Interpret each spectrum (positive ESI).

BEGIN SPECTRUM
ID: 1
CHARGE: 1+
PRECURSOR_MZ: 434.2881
95.0859 | 14 (C7H11+)
136.0394 | 100 (C7H6NO2+)
152.0333 | 29 (C7H6NO3+)
154.0490 | 29 (C7H8NO3+)
161.1349 | 14
204.0625 | 14
218.0813 | 13 (C12H12NO3+)
250.1056 | 16 (C13H16NO4+)
264.1172 | 16
306.1637 | 20
END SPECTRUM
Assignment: The ion is C25H40NO5+. RT 7.1 min.
Candidates, with the chance of each: 3-Nitrobenzyl 3-oxooctadecanoate, CCCCCCCCCCCCCCCC(=O)CC(=O)OCc1cccc([N+](=O)[O-])c1 as [M+H]+, p=0.14; manoalide, CC(=CCCC1=CCC(C2=CC(=O)OC2O)OC1O)CCC1=C(C)CCCC1(C)C as [M+NH4]+, p=0.03; none of these, p=0.83

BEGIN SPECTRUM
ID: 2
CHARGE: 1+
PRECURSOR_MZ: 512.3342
135.1161 | 65 (C10H15+)
136.0391 | 81 (C7H6NO2+)
149.1317 | 61 (C11H17+)
154.0501 | 50 (C7H8NO3+)
177.1264 | 87 (C12H17O+)
236.0903 | 100 (C12H14NO4+)
323.2704 | 51 (C24H35+)
341.2787 | 74
494.3195 | 69
512.3309 | 79 (precursor)
END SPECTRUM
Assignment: C31H46NO5+; most likely C31H45NO5 as [M+H]+. No structure assigned. Class: Steroids and steroid derivatives. RT 7.2 min.
Candidates for C31H45NO5 [M+H]+, with the chance of each: CC(CCC(=O)Nc1ccc(O)c(C(=O)O)c1)C1CCC2C3CCC4CC(O)CCC4(C)C3CCC12C (in silico), p=0.20; CC(CCC(=O)Nc1ccc(O)c(C(=O)O)c1)C1CCC2C3C(O)CC4CCCCC4(C)C3CCC12C, p=0.05; none of these, p=0.75

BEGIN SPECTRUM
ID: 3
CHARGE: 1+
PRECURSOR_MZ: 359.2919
93.0708 | 28
95.0855 | 48 (C7H11+)
102.0556 | 32
105.0713 | 23
107.0858 | 73 (C8H11+)
109.1011 | 33 (C8H13+)
121.1003 | 70 (C9H13+)
133.1011 | 30 (C10H13+)
135.1171 | 100 (C10H15+)
149.1319 | 47 (C11H17+)
END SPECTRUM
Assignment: The ion is C24H39O2+. Class: Steroids and steroid derivatives. RT 7.3 min.

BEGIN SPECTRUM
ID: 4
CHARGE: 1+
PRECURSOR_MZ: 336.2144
80.0499 | 3
92.0499 | 4
95.0852 | 3
108.0446 | 39 (C6H6NO+)
109.1015 | 4 (C8H13+)
110.0597 | 11 (C6H8NO+)
136.0393 | 100 (C7H6NO2+)
138.0545 | 7 (C7H8NO2+)
154.0490 | 5 (C7H8NO3+)
318.2057 | 5 (C19H28NO3+)
END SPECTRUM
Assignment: The ion is C19H30NO4+. Class: Benzene and substituted derivatives. RT 7.3 min.

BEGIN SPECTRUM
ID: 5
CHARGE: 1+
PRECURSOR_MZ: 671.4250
136.0371 | 5
318.2031 | 12
336.2146 | 100 (C19H30NO4+)
337.2178 | 18
338.2218 | 3
END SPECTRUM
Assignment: The ion is C38H59N2O8+. Class: Benzene and substituted derivatives. RT 7.3 min.

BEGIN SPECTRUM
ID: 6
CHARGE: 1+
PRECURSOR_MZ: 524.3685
104.1071 | 13 (C5H14NO+)
155.0110 | 3
184.0722 | 100 (C5H15NO4P+)
185.0754 | 7
341.3013 | 12 (C21H41O3+)
489.2730 | 10
506.3516 | 3
507.2807 | 19
508.2850 | 6
524.3706 | 6 (precursor)
END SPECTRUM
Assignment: LPC 18:0, C26H54NO7P, [M+H]+; lysophosphatidylcholine by its class-specific fragments. RT 7.3 min.

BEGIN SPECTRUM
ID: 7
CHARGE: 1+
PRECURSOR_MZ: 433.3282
133.0999 | 4 (C10H13+)
147.1156 | 12 (C11H15+)
159.1157 | 6 (C12H15+)
161.1302 | 14
173.1312 | 10 (C13H17+)
255.2094 | 100 (C19H27+)
256.2116 | 18
273.2199 | 59 (C19H29O+)
274.2225 | 13
415.3197 | 6 (C27H43O3+)
END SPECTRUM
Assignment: The ion is C27H45O4+. RT 7.4 min.

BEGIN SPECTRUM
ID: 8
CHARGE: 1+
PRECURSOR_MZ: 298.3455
97.0671 | 5
108.0533 | 5
155.0827 | 10
156.1732 | 8 (C10H22N+)
158.1905 | 59 (C10H24N+)
184.2088 | 6
186.2228 | 35
187.2228 | 16
205.1623 | 5
298.3434 | 100 (precursor)
END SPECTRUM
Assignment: The ion is C20H44N+. Class: Organonitrogen compounds. RT 7.4 min.

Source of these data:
Instrument: Orbitrap Fusion
Run type: blank
Title: UC Severity Multiomics MSV000082094
MassIVE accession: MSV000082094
